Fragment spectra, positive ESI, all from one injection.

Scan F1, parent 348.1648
81.068=6 = C6H9+;85.066=40 = C5H9O+;86.072=5;105.071=6 = C8H9+;131.086=7 = C10H11+;133.070=6;149.095=18 = C10H13O+;159.082=11 = C11H11O+;160.084=7;161.097=5 = C11H13O+;165.091=6 = C10H13O2+;171.068=5;177.094=55;195.101=100 = C11H15O3+;196.103=10;196.159=6;214.088=5 = C13H12NO2+;219.101=5 = C13H15O3+;231.105=12;237.108=10;238.095=6;241.077=7;253.101=10;277.105=9 = C15H17O5+
ID: Ion C15H26NO8+, likely [M+NH4]+ of C15H22O8; structure open. Estimated probability 0.93. RT 1.9 min.

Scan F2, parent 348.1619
85.065=28 = C5H9O+;91.053=3;95.049=5 = C6H7O+;95.086=4;97.030=9;97.061=3;121.101=3;131.087=14 = C10H11+;132.089=3;133.101=9 = C10H13+;135.080=3;147.079=4 = C10H11O+;149.096=11 = C10H13O+;159.081=21 = C11H11O+;160.080=3;165.056=3;165.089=6 = C10H13O2+;166.088=3;177.092=53 = C11H13O2+;178.095=5;183.085=3;185.093=7;191.105=3;195.102=100 = C11H15O3+;196.106=7;213.097=5 = C7H17O7+;217.080=3;219.100=5 = C13H15O3+;231.100=7 = C14H15O3+;237.115=10 = C13H17O4+;241.107=3;249.124=3;253.106=13 = C13H17O5+;259.094=3;277.108=6 = C15H17O5+;295.113=4
ID: Ion C15H26NO8+, likely [M+NH4]+ of C15H22O8; structure open. Estimated probability 0.90. RT 2.8 min.

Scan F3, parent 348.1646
81.069=4;85.065=28 = C5H9O+;86.068=4;95.048=3;97.029=5 = C5H5O2+;97.068=3;99.043=2;107.088=2;109.065=4 = C7H9O+;113.056=3;131.083=6;133.106=4;147.082=3;149.096=12 = C10H13O+;157.111=3;159.080=35 = C11H11O+;160.083=3;161.093=3;165.092=5 = C10H13O2+;177.091=53 = C11H13O2+;178.102=5;185.099=3;191.106=3;193.083=5;195.102=100 = C11H15O3+;196.105=13;213.086=3;219.100=9 = C13H15O3+;231.103=7 = C14H15O3+;235.097=5 = C13H15O4+;237.116=3;241.081=2;253.106=8 = C13H17O5+;259.098=5 = C15H15O4+;260.098=2;277.098=5
ID: Ion C15H26NO8+, likely [M+NH4]+ of C15H22O8; structure open. Estimated probability 0.92. RT 2.8 min.

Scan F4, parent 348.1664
81.069=5 = C6H9+;85.065=32 = C5H9O+;95.052=4;97.027=6 = C5H5O2+;97.068=4;109.063=4;119.083=4;125.059=4;131.086=15 = C10H11+;133.102=7 = C10H13+;147.079=3;149.095=15 = C10H13O+;151.076=4;159.081=22 = C11H11O+;160.081=5;165.065=3;165.088=3;173.092=3;177.091=50 = C11H13O2+;178.093=10;179.083=3;185.095=3;189.096=4;193.087=5;195.101=100 = C11H15O3+;196.104=15;213.090=3;219.099=3;231.102=4 = C14H15O3+;235.094=4 = C13H15O4+;237.113=12 = C13H17O4+;241.086=4;249.118=3;253.108=12 = C13H17O5+;259.086=6;277.102=6
ID: Ion C15H26NO8+, likely [M+NH4]+ of C15H22O8; structure open. Estimated probability 0.90. RT 2.9 min.

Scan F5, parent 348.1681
81.072=4;85.065=26 = C5H9O+;95.047=6 = C6H7O+;97.028=13 = C5H5O2+;97.067=5;109.069=4;119.046=4;131.086=11 = C10H11+;133.103=6 = C10H13+;147.084=5;149.097=22 = C10H13O+;151.078=6;157.098=4;159.079=33 = C11H11O+;160.085=4;161.097=4;165.091=12 = C10H13O2+;175.081=4;177.090=60 = C11H13O2+;178.097=12;179.068=4;185.094=4 = C13H13O+;193.086=5;195.102=100 = C11H15O3+;196.106=12;203.109=4;213.087=4;217.089=4;219.100=4 = C13H15O3+;231.100=6 = C14H15O3+;235.097=6 = C13H15O4+;237.118=5;249.100=4;253.109=10 = C13H17O5+;259.098=8 = C15H15O4+;277.107=5 = C15H17O5+
ID: Ion C15H26NO8+, likely [M+NH4]+ of C15H22O8; structure open. Estimated probability 0.90. RT 2.9 min.

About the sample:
Organism: Eremophila saligna
MS platform: micrOTOF-Q II
Study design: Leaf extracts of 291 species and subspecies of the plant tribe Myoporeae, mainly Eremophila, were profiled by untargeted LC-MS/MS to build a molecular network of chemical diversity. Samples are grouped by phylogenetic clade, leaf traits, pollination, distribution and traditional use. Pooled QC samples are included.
Sample metadata: phylogenetic clade: ag; material: leaf extract; setting: eremean
Title: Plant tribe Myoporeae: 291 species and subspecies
